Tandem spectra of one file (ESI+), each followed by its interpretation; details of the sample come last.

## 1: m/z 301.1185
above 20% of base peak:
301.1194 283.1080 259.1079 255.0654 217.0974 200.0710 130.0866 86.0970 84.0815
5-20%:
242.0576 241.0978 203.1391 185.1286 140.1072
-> Likely formula C16H16N2O4 ([M+H]+, ion C16H17N2O4+). It comes off at 2.1 min.
Annotated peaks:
84.0815 = C5H10N+
130.0866 = C6H12NO2+ (C10H5NO2 lost)
200.0710 = C12H10NO2+ (C4H7NO2 lost)
217.0974 = C12H13N2O2+ (C4H4O2 lost)
241.0978 = C14H13N2O2+ (C2H4O2 lost)
242.0576 = C14H10O4+•
255.0654 = C15H11O4+ (CH6N2 lost)
259.1079 = C14H15N2O3+ (C2H2O lost)
283.1080 = C16H15N2O3+ (H2O lost)
301.1194 = C16H17N2O4+ (precursor)
Possible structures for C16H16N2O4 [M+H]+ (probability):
CC(=O)Nc1ccc(O)c(-c2cc(NC(C)=O)ccc2O)c1: 0.27
CC(=O)Nc1cc(-c2ccc(O)c(NC(C)=O)c2)ccc1O: 0.15
CC(=O)c1ccc(O)c(-c2cc(C(C)=O)c(N)c(N)c2O)c1: 0.05
other: 0.53

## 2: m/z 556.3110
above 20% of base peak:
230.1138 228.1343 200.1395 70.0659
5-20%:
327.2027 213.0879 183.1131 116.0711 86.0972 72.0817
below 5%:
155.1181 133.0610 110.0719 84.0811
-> Likely formula C24H41N7O8 ([M+H]+, ion C24H42N7O8+). It comes off at 2.1 min.
Annotated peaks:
70.0659 = C4H8N+
72.0817 = C4H10N+
84.0811 = C5H10N+
86.0972 = C5H12N+
110.0719 = C5H8N3+
116.0711 = C5H10NO2+
133.0610 = C4H9N2O3+
155.1181 = C8H15N2O+
183.1131 = C9H15N2O2+
200.1395 = C9H18N3O2+
228.1343 = C10H18N3O3+
230.1138 = C9H16N3O4+
Possible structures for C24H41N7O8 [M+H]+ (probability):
CCC(C)C(NC(=O)C(N)CC(N)=O)C(=O)NC(C(=O)N1CCCC1C(=O)NC(CC(N)=O)C(=O)O)C(C)C (in silico): 0.12
CC(C)CC(NC(=O)C(N)CC(N)=O)C(=O)NC(C(=O)N1CCCC1C(=O)NC(CC(N)=O)C(=O)O)C(C)C (in silico): 0.03
other: 0.85

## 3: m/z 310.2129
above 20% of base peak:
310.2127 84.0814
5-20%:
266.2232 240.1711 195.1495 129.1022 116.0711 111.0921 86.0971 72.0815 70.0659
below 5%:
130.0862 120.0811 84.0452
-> Tentative composition C16H28N3O3+. It comes off at 2.2 min.
Annotated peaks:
70.0659 = C4H8N+
72.0815 = C4H10N+
84.0452 = C4H6NO+
84.0814 = C5H10N+
86.0971 = C5H12N+
111.0921 = C6H11N2+ (C10H17NO3 lost)
116.0711 = C5H10NO2+ (C11H18N2O lost)
120.0811 = C8H10N+ (C8H18N2O3 lost)
129.1022 = C6H13N2O+ (C10H15NO2 lost)
130.0862 = C6H12NO2+ (C10H16N2O lost)
195.1495 = C11H19N2O+ (C5H9NO2 lost)
240.1711 = C12H22N3O2+ (C4H6O lost)
266.2232 = C15H28N3O+ (CO2 lost)
310.2127 = C16H28N3O3+ (precursor)

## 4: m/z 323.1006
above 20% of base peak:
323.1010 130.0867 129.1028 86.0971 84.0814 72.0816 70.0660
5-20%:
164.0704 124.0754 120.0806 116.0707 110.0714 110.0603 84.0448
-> Likely formula C16H16N2O4 ([M+Na]+, ion C16H16N2NaO4+). Class: Benzene and substituted derivatives. Another ion of the same compound would help confirm this. It comes off at 2.2 min.
Annotated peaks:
70.0660 = C4H8N+
72.0816 = C4H10N+
84.0448 = C4H6NO+
84.0814 = C5H10N+
110.0603 = C6H8NO+
116.0707 = C5H10NO2+
120.0806 = C8H10N+
124.0754 = C7H10NO+ (C9H6NNaO3 lost)
130.0867 = C6H12NO2+ (C10H4NNaO2 lost)
164.0704 = C9H10NO2+ (C7H6NNaO2 lost)
323.1010 = C16H16N2NaO4+ (precursor)

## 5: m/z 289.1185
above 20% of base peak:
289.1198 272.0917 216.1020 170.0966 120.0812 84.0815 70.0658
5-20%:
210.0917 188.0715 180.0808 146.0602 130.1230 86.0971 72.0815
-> Composition C15H17N2O4+; not identified further. It comes off at 2.2 min.
Annotated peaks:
70.0658 = C4H8N+
72.0815 = C4H10N+
84.0815 = C5H10N+
86.0971 = C5H12N+
120.0812 = C8H10N+ (C7H7NO4 lost)
146.0602 = C9H8NO+ (C6H9NO3 lost)
170.0966 = C12H12N+ (C3H5NO4 lost)
180.0808 = C13H10N+ (C2H7NO4 lost)
188.0715 = C11H10NO2+ (C4H7NO2 lost)
210.0917 = C14H12NO+ (CH5NO3 lost)
216.1020 = C13H14NO2+ (C2H3NO2 lost)
272.0917 = C15H14NO4+ (NH3 lost)
289.1198 = C15H17N2O4+ (precursor)

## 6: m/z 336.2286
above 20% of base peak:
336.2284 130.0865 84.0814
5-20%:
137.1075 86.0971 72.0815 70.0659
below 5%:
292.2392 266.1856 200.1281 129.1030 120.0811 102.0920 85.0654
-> Best formula C18H29N3O3 as [M+H]+; not identified further. It comes off at 2.2 min.
Annotated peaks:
70.0659 = C4H8N+
72.0815 = C4H10N+
84.0814 = C5H10N+
85.0654 = C5H9O+
86.0971 = C5H12N+
102.0920 = C5H12NO+
120.0811 = C8H10N+
129.1030 = C6H13N2O+
130.0865 = C6H12NO2+
137.1075 = C8H13N2+ (C10H17NO3 lost)
200.1281 = C10H18NO3+ (C8H12N2 lost)
292.2392 = C17H30N3O+ (CO2 lost)
336.2284 = C18H30N3O3+ (precursor)

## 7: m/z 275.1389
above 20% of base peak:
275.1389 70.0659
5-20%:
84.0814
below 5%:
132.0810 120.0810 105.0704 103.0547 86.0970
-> Composition C15H19N2O3+; not identified further. Class: Carboxylic acids and derivatives. It comes off at 2.2 min.
Annotated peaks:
70.0659 = C4H8N+
84.0814 = C5H10N+ (C10H9NO3 lost)
132.0810 = C9H10N+ (C6H9NO3 lost)
275.1389 = C15H19N2O3+ (precursor)

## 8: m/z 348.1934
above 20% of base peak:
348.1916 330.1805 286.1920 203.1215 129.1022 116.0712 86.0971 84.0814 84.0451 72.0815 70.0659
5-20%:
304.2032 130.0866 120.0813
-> Composition C18H26N3O4+; not identified further. It comes off at 2.2 min.
Annotated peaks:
70.0659 = C4H8N+
72.0815 = C4H10N+
84.0451 = C4H6NO+
84.0814 = C5H10N+
86.0971 = C5H12N+
116.0712 = C5H10NO2+
120.0813 = C8H10N+
129.1022 = C6H13N2O+
130.0866 = C6H12NO2+
286.1920 = C17H24N3O+ (CH2O3 lost)
304.2032 = C17H26N3O2+ (CO2 lost)
330.1805 = C18H24N3O3+ (H2O lost)
348.1916 = C18H26N3O4+ (precursor)

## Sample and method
Species: Homo sapiens
MS platform: Q Exactive
Study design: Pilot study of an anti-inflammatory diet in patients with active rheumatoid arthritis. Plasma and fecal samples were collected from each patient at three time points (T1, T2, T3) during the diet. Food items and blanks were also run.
Treatment: anti-inflammatory diet
Time: visit T1
Clinical group: rheumatoid arthritis
Material: feces
Extract: methanol-water (1:1)
Method: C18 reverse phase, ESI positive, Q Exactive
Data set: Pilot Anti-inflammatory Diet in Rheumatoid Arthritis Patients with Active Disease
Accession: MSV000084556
